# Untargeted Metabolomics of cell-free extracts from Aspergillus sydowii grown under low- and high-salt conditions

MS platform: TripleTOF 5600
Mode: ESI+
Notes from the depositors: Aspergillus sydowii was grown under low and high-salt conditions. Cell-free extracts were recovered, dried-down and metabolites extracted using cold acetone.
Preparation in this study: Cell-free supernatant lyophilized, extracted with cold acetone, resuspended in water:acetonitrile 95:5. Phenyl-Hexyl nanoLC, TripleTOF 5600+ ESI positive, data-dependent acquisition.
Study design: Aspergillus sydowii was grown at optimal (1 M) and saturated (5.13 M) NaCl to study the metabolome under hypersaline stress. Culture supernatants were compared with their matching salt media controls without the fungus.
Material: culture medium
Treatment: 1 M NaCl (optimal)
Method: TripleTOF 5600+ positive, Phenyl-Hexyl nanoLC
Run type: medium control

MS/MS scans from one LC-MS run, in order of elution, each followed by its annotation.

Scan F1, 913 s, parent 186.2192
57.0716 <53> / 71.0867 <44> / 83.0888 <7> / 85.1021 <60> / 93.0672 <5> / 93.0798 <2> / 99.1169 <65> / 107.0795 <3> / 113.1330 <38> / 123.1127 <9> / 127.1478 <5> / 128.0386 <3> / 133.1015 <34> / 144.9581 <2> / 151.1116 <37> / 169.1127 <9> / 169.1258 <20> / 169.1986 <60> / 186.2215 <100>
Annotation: Fragment formulas: 99.1169 C7H15+, 85.1021 C6H13+. Ion formula C12H28N+; adduct and structure open.

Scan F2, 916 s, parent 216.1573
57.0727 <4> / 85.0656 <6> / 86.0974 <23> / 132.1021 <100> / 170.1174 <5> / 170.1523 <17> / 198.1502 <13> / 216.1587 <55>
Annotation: Ion formula C11H22NO3+; adduct and structure open. Likely class: Carboxylic acids and derivatives.

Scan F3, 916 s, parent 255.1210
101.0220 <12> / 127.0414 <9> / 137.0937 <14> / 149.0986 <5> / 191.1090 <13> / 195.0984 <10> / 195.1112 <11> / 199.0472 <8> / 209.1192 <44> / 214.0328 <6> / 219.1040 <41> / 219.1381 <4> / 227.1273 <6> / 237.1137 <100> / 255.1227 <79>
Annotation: Likely formula C13H18O5 ([M+H]+, ion C13H19O5+).
Possible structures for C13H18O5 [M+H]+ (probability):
- Phomalone, CCCC(=O)c1c(OC)cc(O)c(CCO)c1O: 0.07
- CC(=O)C(CC(=O)O)C1=C(O)CC(C)(C)CC1=O: 0.03
- CCC12OC(C3OOC1O3)C1CCCCC2C1=O: 0.03
- something else: 0.87

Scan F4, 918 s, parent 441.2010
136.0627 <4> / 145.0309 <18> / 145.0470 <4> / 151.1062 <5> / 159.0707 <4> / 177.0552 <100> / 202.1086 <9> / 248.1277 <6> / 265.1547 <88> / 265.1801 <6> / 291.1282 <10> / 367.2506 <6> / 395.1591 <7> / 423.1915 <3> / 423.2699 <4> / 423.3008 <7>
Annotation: Main product ions: 395.1591 C22H23N2O5+, 265.1801 C16H25O3+, 265.1547 C14H21N2O3+, 248.1277 C14H18NO3+, 202.1086 C9H16NO4+, 177.0552 C10H9O3+. Likely formula C24H28N2O6 ([M+H]+, ion C24H29N2O6+). Likely class: Cinnamic acids and derivatives.
Possible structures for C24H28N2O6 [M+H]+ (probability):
- Diferuloyl putrescine, COc1cc(C=CC(=O)NCCCCNC(=O)C=Cc2ccc(O)c(OC)c2)ccc1O: 0.30
- COc1cc(C=CC(=O)N(CCCCN)C(=O)C=Cc2ccc(O)c(OC)c2)ccc1O: 0.10
- COc1cc(C=CC(=O)NCCCCCNC(=O)C=Cc2ccc(O)c(O)c2)ccc1O (in silico): 0.03
- something else: 0.57

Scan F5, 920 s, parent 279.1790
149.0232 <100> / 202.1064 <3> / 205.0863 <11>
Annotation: Unassigned.

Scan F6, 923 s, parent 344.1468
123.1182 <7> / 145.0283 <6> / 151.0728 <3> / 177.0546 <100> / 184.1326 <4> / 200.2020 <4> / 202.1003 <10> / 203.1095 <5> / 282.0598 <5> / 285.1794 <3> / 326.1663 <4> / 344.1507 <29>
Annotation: Ion formula C19H22NO5+; adduct and structure open.

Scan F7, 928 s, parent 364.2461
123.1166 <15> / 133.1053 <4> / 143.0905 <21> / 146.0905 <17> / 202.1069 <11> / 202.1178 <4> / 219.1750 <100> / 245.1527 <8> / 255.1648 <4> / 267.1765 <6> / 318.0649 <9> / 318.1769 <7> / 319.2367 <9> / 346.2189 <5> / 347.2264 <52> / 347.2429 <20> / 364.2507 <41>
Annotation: Ion formula C21H34NO4+; adduct and structure open.

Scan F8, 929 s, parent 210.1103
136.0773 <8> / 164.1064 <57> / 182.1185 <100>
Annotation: Ion formula C11H16NO3+; adduct and structure open.
